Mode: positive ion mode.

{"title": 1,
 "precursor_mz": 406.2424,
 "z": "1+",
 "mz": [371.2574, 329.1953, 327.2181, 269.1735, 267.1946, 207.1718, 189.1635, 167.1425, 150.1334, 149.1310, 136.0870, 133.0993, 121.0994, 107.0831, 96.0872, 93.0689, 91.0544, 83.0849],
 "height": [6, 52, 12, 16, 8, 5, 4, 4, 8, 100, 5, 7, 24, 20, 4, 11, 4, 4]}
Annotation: Peaks explained: 329.1953 C17H29O6+, 269.1735 C15H25O4+, 267.1946 C16H27O3+, 149.1310 C11H17+, 121.0994 C9H13+, 93.0689 C7H9+. Ion C19H36NO8+, likely [M+NH4]+ of C19H32O8; structure open. Likely class: Carboxylic acids and derivatives. (p = 0.95). Elutes at 5.3 min.

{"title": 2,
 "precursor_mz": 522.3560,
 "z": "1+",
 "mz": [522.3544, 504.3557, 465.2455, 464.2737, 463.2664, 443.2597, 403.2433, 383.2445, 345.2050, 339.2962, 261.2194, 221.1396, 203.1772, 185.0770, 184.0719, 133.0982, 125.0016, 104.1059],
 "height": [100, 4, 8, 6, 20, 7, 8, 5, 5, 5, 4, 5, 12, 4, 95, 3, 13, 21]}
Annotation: [M+H]+ of LPC 18:1, C26H52NO7P (rule-based lipid annotation). Elutes at 6.0 min.

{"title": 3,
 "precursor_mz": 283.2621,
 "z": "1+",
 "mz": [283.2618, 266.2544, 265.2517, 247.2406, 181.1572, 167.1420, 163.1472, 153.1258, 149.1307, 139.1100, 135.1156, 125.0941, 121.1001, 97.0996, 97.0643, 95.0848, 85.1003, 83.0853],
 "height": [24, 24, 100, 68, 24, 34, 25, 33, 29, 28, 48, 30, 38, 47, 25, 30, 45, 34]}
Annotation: Composition C18H35O2+; not identified further. (p = 1.00). Elutes at 6.5 min.

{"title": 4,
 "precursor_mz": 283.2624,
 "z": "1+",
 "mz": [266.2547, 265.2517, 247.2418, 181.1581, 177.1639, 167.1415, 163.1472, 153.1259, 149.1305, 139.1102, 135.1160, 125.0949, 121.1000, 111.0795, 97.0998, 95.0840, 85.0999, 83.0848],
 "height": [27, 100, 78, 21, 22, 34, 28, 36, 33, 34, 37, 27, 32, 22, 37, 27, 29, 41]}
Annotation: Peaks explained: 265.2517 C18H33O+, 247.2418 C18H31+, 153.1259 C10H17O+, 135.1160 C10H15+, 97.0998 C7H13+, 83.0848 C6H11+. Composition C18H35O2+; not identified further. (p = 1.00). Elutes at 6.5 min.

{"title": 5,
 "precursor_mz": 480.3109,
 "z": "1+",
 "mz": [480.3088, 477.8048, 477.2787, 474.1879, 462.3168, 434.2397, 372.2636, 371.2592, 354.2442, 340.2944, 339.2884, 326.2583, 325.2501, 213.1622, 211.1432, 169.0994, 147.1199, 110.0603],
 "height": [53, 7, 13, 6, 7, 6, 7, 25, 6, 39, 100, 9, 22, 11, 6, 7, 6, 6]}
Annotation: Fragments are those of a lysophosphatidylethanolamine. Mass fits LPE 18:1, C23H46NO7P, as [M+H]+. Elutes at 5.9 min.

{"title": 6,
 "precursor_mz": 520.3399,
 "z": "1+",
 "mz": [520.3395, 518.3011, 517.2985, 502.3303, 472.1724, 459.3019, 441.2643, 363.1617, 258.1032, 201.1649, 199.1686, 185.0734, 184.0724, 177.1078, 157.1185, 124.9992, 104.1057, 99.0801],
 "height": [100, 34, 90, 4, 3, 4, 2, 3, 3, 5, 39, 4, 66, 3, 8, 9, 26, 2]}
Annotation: Peaks explained: 199.1686 C12H23O2+, 184.0724 C5H15NO4P+. Lipid: LPC 18:2 (C26H50NO7P, [M+H]+). Elutes at 5.7 min.

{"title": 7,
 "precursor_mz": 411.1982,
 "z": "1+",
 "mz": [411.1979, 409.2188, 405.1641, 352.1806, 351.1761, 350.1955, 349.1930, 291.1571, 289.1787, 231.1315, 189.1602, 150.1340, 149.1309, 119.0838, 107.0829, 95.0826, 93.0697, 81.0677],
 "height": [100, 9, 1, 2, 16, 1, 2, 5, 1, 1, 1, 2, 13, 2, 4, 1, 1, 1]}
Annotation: Ion C19H32NaO8+, likely [M+Na]+ of C19H32O8; structure open. Likely class: Carboxylic acids and derivatives. (p = 0.97). Elutes at 5.3 min.

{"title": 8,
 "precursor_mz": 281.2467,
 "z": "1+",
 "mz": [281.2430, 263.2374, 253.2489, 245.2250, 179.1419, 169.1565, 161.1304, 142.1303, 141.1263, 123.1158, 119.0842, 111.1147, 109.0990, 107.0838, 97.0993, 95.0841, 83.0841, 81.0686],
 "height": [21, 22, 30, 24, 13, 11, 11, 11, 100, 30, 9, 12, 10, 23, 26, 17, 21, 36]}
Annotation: Composition C18H33O2+; not identified further. (p = 1.00). Elutes at 6.6 min.

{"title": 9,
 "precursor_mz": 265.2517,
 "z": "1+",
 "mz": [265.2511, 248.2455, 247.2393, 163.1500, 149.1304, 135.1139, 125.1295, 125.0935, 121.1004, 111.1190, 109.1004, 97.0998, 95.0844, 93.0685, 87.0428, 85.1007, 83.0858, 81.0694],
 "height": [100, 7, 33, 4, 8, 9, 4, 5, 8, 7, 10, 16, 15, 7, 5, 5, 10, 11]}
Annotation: Composition C18H33O+; not identified further. Likely class: Fatty Acyls. (p = 1.00). Elutes at 6.5 min.

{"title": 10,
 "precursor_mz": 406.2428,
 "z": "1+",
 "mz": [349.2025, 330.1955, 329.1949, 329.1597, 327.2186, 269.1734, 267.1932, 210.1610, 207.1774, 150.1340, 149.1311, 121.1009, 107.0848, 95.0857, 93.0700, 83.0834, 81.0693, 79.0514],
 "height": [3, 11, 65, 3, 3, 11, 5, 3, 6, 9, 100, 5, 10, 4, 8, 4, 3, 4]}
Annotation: Main product ions: 329.1949 C17H29O6+, 149.1311 C11H17+. Ion C19H36NO8+, likely [M+NH4]+ of C19H32O8; structure open. (p = 0.97). Elutes at 5.3 min.

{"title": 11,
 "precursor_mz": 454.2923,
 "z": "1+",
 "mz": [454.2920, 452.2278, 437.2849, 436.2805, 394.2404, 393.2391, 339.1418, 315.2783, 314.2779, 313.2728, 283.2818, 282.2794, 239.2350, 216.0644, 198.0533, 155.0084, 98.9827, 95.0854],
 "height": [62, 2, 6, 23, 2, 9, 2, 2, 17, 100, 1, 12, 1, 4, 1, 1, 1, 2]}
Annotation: Lipid: LPE 16:0 (C21H44NO7P, [M+H]+). Elutes at 5.9 min.

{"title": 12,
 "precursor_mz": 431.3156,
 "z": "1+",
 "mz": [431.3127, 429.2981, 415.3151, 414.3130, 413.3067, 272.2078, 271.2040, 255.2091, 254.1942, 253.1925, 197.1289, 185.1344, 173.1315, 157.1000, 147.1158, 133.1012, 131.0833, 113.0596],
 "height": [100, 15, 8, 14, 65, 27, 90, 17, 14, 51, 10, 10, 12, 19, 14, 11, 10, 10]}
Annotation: Ion C27H43O4+, likely [M+H]+ of C27H42O4; structure open. Likely class: Steroids and steroid derivatives. (p = 0.92). Elutes at 6.1 min.

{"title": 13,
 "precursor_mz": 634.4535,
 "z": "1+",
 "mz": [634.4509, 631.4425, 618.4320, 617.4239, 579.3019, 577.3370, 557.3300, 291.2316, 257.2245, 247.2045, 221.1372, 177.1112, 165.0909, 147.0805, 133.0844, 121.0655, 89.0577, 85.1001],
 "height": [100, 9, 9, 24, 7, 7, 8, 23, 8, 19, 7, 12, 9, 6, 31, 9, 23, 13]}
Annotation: Main product ions: 617.4239 C33H61O10+, 291.2316 C19H31O2+, 247.2045 C17H27O+, 133.0844 C6H13O3+. Nonoxynol-9, CCCCCCCCCc1ccc(OCCOCCOCCOCCOCCOCCOCCOCCOCCO)cc1 or a close isomer (C33H60O10, [M+NH4]+). (p = 0.94). Elutes at 6.4 min.
Ranked candidates for C33H60O10 [M+NH4]+: Nonoxynol-9, CCCCCCCCCc1ccc(OCCOCCOCCOCCOCCOCCOCCOCCOCCO)cc1 0.43; CCCCCCC(C)(C)c1ccc(OCCOCCOCCOCCOCCOCCOCCOCCOCCO)cc1 0.08; CCC(C)CC(C)(CC)c1ccc(OCCOCCOCCOCCOCCOCCOCCOCCOCCO)cc1 0.04; not listed 0.45

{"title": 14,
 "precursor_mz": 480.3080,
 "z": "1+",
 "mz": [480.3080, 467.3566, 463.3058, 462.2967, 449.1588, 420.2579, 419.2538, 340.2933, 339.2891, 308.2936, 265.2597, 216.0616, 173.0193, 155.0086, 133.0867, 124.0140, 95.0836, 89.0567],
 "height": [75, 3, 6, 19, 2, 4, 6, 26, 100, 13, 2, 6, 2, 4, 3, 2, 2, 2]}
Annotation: Level 3: LPE 18:1 | C23H46NO7P | [M+H]+. Elutes at 6.0 min.

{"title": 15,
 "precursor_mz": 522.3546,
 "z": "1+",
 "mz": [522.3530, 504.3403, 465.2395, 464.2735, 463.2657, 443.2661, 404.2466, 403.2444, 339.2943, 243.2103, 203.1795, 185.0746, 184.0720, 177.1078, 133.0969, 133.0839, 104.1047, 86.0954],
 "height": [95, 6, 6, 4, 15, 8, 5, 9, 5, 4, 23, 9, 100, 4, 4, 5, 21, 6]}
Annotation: Main product ions: 184.0720 C5H15NO4P+, 86.0954 C5H12N+. Composition C26H53NO7P+; not identified further. Likely class: Glycerophospholipids. (p = 1.00). Elutes at 6.1 min.

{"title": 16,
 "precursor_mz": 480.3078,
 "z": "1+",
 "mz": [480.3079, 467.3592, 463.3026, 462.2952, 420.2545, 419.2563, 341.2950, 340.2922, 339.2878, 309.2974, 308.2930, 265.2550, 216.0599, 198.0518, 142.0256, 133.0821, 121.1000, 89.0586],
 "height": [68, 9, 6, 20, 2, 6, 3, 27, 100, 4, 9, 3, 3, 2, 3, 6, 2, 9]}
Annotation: Fragments: 462.2952 C23H45NO6P+, 339.2878 C21H39O3+. Fragments are those of a lysophosphatidylethanolamine. Mass fits LPE 18:1, C23H46NO7P, as [M+H]+. Elutes at 6.0 min.

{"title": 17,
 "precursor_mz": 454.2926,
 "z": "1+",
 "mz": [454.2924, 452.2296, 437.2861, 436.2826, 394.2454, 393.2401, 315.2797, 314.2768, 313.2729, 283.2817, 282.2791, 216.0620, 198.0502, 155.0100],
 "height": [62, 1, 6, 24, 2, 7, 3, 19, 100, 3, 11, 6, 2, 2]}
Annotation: [M+H]+ of LPE 16:0, C21H44NO7P (rule-based lipid annotation). Elutes at 5.8 min.

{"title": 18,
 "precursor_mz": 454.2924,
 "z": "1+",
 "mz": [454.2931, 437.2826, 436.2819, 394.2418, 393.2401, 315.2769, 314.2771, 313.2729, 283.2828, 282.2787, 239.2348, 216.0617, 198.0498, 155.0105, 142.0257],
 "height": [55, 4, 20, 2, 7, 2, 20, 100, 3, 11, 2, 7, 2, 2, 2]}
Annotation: Lipid: LPE 16:0 (C21H44NO7P, [M+H]+). Elutes at 5.8 min.

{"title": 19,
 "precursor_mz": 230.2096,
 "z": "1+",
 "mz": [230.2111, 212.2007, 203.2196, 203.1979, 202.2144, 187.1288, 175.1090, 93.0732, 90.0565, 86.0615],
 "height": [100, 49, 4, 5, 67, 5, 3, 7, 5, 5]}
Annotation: Ion C13H28NO2+, likely [M+H]+ of C13H27NO2; structure open. (p = 0.93). Elutes at 5.2 min.

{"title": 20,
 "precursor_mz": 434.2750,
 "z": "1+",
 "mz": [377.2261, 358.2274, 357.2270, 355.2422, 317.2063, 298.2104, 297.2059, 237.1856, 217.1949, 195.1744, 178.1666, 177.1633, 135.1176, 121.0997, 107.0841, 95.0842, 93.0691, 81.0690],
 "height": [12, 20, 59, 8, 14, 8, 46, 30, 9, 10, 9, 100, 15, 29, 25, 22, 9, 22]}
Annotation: Fragment formulas: 357.2270 C19H33O6+, 177.1633 C13H21+, 121.0997 C9H13+, 107.0841 C8H11+, 95.0842 C7H11+, 81.0690 C6H9+. Composition C21H40NO8+; not identified further. Likely class: Carboxylic acids and derivatives. (p = 1.00). Elutes at 5.7 min.

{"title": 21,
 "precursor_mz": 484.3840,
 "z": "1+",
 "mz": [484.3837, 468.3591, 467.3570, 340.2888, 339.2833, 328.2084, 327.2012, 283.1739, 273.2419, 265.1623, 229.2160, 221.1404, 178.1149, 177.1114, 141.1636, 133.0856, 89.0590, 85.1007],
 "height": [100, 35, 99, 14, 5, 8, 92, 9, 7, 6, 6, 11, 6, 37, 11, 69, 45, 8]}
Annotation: Ion C24H54NO8+, likely [M+NH4]+ of C24H50O8; structure open. Likely class: Organooxygen compounds. (p = 0.92). Elutes at 5.9 min.
Ranked candidates for C24H50O8 [M+NH4]+: CCCCCCCCCCOCCOCCOCCOCCOCCOCCOCCO 0.37; not listed 0.63

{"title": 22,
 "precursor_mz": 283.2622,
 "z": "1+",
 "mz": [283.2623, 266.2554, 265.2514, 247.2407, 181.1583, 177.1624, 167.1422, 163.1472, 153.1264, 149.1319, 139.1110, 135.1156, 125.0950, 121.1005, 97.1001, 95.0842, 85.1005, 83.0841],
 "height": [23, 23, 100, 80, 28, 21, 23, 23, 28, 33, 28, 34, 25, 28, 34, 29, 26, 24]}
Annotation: Peaks explained: 265.2514 C18H33O+, 247.2407 C18H31+. Composition C18H35O2+; not identified further. (p = 1.00). Elutes at 6.5 min.

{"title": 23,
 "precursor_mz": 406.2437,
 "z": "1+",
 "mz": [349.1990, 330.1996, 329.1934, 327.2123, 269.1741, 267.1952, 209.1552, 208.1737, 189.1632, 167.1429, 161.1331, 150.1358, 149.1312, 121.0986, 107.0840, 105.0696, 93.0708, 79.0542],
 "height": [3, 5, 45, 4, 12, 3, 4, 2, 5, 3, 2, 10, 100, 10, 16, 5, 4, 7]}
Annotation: Ion C19H36NO8+, likely [M+NH4]+ of C19H32O8; structure open. (p = 0.97). Elutes at 5.3 min.

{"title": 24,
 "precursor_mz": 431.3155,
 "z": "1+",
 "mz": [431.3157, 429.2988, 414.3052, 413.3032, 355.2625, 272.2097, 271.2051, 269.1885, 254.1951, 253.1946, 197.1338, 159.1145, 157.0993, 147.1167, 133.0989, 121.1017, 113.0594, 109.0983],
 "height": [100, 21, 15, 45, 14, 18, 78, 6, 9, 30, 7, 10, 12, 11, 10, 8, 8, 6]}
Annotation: Ion C27H43O4+, likely [M+H]+ of C27H42O4; structure open. Likely class: Steroids and steroid derivatives. (p = 0.95). Elutes at 6.1 min.

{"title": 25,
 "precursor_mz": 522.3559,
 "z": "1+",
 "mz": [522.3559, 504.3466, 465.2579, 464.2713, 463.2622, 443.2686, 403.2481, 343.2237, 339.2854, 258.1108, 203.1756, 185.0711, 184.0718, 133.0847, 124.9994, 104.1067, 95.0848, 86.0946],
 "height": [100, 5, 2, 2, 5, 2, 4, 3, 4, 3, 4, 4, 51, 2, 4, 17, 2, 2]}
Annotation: Peaks explained: 184.0718 C5H15NO4P+, 104.1067 C5H14NO+. [M+H]+ of LPC 18:1, C26H52NO7P (rule-based lipid annotation). Double-bond position and branching are not determined. Elutes at 6.0 min.

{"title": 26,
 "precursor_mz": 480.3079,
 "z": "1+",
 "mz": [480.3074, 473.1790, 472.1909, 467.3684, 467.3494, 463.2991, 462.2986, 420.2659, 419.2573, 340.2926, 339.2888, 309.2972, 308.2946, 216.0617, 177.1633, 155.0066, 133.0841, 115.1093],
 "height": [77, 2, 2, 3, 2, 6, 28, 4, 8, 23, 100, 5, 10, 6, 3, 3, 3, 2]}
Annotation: Fragments are those of a lysophosphatidylethanolamine. Mass fits LPE 18:1, C23H46NO7P, as [M+H]+. Double-bond position and branching are not determined. Elutes at 6.0 min.

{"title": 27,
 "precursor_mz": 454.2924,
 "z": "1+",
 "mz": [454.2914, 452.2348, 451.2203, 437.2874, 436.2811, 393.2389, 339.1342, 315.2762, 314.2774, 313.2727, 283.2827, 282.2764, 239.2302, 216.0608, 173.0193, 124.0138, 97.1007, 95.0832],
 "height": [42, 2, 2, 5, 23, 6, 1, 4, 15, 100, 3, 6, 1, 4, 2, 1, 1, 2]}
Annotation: LPE 16:0, C21H44NO7P, [M+H]+; lysophosphatidylethanolamine by its class-specific fragments. Elutes at 5.8 min.

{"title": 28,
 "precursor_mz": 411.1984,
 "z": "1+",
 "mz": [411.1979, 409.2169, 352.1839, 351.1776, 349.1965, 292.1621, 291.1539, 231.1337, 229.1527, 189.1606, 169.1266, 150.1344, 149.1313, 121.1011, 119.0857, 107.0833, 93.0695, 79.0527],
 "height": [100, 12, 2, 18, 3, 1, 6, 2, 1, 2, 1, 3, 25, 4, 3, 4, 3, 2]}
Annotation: Main product ions: 291.1539 C15H24NaO4+, 149.1313 C11H17+. Ion C19H32NaO8+, likely [M+Na]+ of C19H32O8; structure open. Likely class: Carboxylic acids and derivatives. (p = 0.96). Elutes at 5.3 min.

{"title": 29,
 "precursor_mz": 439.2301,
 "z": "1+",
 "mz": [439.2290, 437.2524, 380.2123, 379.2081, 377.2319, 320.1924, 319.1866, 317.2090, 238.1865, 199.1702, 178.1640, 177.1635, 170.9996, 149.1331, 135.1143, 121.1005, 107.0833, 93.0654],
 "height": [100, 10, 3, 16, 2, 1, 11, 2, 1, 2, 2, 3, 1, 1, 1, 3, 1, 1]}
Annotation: Ion C21H36NaO8+, likely [M+Na]+ of C21H36O8; structure open. Likely class: Carboxylic acids and derivatives. (p = 0.98). Elutes at 5.7 min.

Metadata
Sample origin: Homo sapiens
Instrument: maXis
Study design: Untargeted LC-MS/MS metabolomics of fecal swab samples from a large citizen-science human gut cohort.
Material: feces
Extract: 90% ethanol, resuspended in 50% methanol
Clinical group: healthy
Title: AmericanGut3K dataset
Accession: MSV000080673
